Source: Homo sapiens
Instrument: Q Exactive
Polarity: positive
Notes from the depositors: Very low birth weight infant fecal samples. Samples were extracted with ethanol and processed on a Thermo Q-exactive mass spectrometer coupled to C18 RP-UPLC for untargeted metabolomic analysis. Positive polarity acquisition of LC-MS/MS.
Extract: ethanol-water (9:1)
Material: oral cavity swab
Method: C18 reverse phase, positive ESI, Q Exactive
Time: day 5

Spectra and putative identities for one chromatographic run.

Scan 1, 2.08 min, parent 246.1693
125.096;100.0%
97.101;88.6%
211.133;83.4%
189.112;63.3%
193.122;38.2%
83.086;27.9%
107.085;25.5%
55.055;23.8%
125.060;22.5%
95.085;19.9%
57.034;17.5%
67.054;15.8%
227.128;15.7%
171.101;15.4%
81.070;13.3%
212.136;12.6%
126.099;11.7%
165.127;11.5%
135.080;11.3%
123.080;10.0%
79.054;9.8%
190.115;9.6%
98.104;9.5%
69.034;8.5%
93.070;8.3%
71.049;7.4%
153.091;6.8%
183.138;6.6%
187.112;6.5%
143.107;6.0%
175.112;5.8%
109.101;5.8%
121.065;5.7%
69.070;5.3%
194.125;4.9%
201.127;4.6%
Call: Fragment formulas: 211.133 C12H19O3+, 193.122 C12H17O2+, 189.112 C9H17O4+, 107.085 C8H11+, 97.101 C7H13+, 83.086 C6H11+. Ion C12H24NO4+, likely [M+NH4]+ of C12H20O4; structure open.
Ranked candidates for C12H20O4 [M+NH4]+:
- 2-methyl-1,4-dioxacyclotridecane-5,13-dione, CC1COC(=O)CCCCCCCC(=O)O1 (0.20)
- 1,5-dioxacyclotetradecane-6,14-dione, O=C1CCCCCCCC(=O)OCCCO1 (0.10)
- something else (0.70)

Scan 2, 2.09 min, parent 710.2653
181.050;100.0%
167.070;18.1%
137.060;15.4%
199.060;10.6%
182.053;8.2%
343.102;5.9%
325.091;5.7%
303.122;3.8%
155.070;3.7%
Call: Ion C33H44NO16+, likely [M+NH4]+ of C33H40O16; structure open. Class: Tannins.

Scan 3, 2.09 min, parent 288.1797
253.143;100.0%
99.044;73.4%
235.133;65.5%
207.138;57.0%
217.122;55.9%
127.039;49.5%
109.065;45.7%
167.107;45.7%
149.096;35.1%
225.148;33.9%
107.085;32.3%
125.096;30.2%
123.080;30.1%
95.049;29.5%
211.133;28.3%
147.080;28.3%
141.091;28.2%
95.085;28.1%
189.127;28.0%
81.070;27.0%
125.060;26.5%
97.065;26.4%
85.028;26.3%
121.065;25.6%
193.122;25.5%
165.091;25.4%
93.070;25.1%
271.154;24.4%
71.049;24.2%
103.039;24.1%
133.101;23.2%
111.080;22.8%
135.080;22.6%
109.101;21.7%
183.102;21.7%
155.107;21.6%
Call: Fragment formulas: 253.143 C14H21O4+, 99.044 C5H7O2+. Ion C14H26NO5+, likely [M+NH4]+ of C14H22O5; structure open.

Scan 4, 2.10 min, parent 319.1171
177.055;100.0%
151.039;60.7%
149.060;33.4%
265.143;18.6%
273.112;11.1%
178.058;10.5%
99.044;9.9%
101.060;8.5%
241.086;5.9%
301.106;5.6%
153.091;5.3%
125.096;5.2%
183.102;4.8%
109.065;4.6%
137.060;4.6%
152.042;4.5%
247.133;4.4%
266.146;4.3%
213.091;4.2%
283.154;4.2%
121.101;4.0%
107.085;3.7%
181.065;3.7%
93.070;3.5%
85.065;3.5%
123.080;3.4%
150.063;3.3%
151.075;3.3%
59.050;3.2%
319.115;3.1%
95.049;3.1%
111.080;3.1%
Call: Peaks explained: 177.055 C10H9O3+, 151.039 C8H7O3+, 149.060 C9H9O2+. Ion C17H19O6+, likely [M+H]+ of C17H18O6; structure open.
Ranked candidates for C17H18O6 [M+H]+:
- COc1cc(C(=O)C(CO)c2ccc(O)c(OC)c2)ccc1O (0.41)
- Erone, COc1cc(C(=O)C(CO)Oc2ccccc2OC)ccc1O (0.18)
- COc1ccc(C(=O)C(O)Cc2ccc(O)c(OC)c2)c(O)c1 (0.07)
- COc1ccc(O)c(C(=O)C(CO)c2ccc(OC)c(O)c2)c1 (0.04)
- something else (0.30)

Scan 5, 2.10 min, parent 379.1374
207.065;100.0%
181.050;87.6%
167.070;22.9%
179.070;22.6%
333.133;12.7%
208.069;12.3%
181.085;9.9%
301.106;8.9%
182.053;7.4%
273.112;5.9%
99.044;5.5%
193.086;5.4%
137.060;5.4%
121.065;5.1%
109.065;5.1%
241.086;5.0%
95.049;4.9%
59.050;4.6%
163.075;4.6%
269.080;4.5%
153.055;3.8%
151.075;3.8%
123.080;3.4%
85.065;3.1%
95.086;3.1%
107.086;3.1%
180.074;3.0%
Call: Ion C19H23O8+, likely [M+H]+ of C19H22O8; structure open.
Ranked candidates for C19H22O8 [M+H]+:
- COc1cc(C(=O)C(CO)c2cc(OC)c(O)c(OC)c2)cc(OC)c1O (0.18)
- COc1cc(C(=O)C(CO)Oc2c(OC)cccc2OC)cc(OC)c1O (0.07)
- something else (0.75)

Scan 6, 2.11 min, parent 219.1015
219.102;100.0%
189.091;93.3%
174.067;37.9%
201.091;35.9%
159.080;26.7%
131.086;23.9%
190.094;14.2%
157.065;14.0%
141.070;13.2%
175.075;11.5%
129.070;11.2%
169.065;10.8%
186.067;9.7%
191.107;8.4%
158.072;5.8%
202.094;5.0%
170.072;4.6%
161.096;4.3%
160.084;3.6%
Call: Fragments: 201.091 C13H13O2+, 189.091 C12H13O2+, 159.080 C11H11O+, 131.086 C10H11+. Composition C13H15O3+; not identified further.

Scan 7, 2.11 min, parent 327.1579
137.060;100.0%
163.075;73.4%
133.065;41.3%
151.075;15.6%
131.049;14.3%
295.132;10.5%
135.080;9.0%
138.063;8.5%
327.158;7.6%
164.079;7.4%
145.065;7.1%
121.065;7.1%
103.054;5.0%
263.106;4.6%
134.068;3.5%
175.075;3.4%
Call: Main product ions: 163.075 C10H11O2+, 151.075 C9H11O2+, 137.060 C8H9O2+, 133.065 C9H9O+. Composition C20H23O4+; not identified further.

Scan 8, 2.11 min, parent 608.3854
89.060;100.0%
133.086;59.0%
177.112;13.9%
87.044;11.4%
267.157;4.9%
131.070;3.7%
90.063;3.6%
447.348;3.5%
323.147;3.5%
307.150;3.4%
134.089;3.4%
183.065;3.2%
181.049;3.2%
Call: Fragment formulas: 133.086 C6H13O3+, 89.060 C4H9O2+. Formula C26H54O14, ion [M+NH4]+. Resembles HO-PEG13-OH (OCCOCCOCCOCCOCCOCCOCCOCCOCCOCCOCCOCCOCCO) but not peak for peak; possibly an isomer.

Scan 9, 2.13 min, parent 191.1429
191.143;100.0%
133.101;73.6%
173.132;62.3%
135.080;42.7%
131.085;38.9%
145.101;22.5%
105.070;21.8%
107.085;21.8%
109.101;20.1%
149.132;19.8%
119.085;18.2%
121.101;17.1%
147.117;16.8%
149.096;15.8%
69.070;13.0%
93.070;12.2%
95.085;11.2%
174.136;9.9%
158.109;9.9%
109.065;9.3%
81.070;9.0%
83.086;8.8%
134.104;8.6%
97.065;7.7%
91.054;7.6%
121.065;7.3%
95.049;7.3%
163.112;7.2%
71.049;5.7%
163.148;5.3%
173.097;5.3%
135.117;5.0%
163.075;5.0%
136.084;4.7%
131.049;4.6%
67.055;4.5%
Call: Main product ions: 173.132 C13H17+, 145.101 C11H13+, 133.101 C10H13+, 131.085 C10H11+. Composition C13H19O+; not identified further.

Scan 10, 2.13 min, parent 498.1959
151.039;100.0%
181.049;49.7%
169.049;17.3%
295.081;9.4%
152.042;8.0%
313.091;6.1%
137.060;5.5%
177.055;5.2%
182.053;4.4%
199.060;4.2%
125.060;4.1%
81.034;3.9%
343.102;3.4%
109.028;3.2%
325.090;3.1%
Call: Fragment formulas: 181.049 C9H9O4+, 151.039 C8H7O3+. Ion C23H32NO11+, likely [M+NH4]+ of C23H28O11; structure open. Class: Tannins.

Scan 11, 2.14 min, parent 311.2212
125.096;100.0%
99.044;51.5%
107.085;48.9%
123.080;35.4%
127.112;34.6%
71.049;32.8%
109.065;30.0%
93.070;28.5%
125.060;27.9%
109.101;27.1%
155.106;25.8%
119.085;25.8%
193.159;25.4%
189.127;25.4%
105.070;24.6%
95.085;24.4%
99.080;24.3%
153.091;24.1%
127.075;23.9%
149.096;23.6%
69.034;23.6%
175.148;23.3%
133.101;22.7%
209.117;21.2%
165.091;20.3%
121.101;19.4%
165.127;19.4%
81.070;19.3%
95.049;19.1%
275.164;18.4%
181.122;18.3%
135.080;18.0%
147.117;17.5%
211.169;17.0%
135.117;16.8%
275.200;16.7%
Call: Composition C18H31O4+; not identified further.

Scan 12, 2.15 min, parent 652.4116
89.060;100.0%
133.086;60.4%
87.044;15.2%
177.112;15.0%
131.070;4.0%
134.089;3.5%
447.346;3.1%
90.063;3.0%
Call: Main product ions: 133.086 C6H13O3+, 89.060 C4H9O2+, 87.044 C4H7O2+. Formula C28H58O15, ion [M+NH4]+. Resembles HO-PEG14-OH (OCCOCCOCCOCCOCCOCCOCCOCCOCCOCCOCCOCCOCCOCCO) but not peak for peak; possibly an isomer.

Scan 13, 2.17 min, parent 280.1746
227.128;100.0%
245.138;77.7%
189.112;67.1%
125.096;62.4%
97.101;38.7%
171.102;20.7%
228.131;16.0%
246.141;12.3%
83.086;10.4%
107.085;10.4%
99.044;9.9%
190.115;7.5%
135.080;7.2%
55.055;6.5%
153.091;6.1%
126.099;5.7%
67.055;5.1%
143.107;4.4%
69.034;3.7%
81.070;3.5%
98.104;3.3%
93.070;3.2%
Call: Ion C12H26NO6+, likely [M+NH4]+ of C12H22O6; structure open.

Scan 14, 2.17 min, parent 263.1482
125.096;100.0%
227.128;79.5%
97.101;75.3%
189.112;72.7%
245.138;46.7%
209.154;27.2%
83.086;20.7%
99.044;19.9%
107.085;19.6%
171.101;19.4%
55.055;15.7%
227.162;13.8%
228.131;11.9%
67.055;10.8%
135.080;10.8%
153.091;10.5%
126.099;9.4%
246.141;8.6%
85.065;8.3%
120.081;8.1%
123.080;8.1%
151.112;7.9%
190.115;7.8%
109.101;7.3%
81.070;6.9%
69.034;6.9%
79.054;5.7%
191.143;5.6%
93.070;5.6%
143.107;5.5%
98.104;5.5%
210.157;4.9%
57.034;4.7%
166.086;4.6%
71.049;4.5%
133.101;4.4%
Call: [M+H]+ of C12H22O6. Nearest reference: MG 9:1;O2; the fit is partial. Only the carbons, unsaturation and extra oxygens of the chain are known. (monoacylglycerol)

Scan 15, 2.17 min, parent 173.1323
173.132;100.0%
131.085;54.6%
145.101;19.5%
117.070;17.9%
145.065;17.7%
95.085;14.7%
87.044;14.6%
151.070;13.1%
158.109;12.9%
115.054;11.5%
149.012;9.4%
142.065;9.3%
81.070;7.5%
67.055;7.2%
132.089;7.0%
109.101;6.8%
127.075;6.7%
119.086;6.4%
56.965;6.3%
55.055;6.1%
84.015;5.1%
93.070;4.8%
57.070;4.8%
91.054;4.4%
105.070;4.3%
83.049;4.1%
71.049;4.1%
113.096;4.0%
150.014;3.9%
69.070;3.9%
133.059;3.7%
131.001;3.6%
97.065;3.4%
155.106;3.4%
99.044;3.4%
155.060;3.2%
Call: Composition C13H17+; not identified further.

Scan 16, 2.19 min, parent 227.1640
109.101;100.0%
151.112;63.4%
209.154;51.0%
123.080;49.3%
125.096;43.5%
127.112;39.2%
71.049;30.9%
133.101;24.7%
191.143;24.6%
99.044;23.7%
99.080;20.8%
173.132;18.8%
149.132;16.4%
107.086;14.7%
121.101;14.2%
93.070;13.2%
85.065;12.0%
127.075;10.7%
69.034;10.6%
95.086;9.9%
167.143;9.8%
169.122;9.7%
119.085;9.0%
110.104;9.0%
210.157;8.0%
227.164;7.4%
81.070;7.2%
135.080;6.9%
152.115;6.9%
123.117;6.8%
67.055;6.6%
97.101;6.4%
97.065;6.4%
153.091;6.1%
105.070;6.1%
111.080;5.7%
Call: Peaks explained: 209.154 C13H21O2+, 151.112 C10H15O+, 133.101 C10H13+, 127.112 C8H15O+, 109.101 C8H13+, 71.049 C4H7O+. Composition C13H23O3+; not identified further.

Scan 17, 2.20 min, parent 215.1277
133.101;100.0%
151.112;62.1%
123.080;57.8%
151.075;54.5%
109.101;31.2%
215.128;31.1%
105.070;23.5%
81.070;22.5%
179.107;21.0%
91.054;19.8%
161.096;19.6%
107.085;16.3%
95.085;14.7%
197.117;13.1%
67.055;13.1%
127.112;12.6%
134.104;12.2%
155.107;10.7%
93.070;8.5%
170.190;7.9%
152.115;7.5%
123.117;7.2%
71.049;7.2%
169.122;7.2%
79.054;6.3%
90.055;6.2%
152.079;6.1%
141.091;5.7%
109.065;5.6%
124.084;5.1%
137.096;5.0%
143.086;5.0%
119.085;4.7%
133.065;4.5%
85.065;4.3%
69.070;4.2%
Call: Ion C11H19O4+, likely [M+H]+ of C11H18O4; structure open.

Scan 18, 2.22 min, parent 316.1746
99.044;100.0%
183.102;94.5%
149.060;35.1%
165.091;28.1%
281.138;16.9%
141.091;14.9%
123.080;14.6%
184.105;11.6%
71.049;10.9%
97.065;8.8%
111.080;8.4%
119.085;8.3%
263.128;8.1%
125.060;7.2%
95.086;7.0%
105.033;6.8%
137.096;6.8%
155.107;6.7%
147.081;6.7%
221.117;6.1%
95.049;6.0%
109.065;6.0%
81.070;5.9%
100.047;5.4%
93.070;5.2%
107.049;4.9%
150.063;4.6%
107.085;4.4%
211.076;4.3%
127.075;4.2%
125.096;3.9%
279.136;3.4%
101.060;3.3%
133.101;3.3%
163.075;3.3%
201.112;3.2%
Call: Ion C15H26NO6+, likely [M+NH4]+ of C15H22O6; structure open.
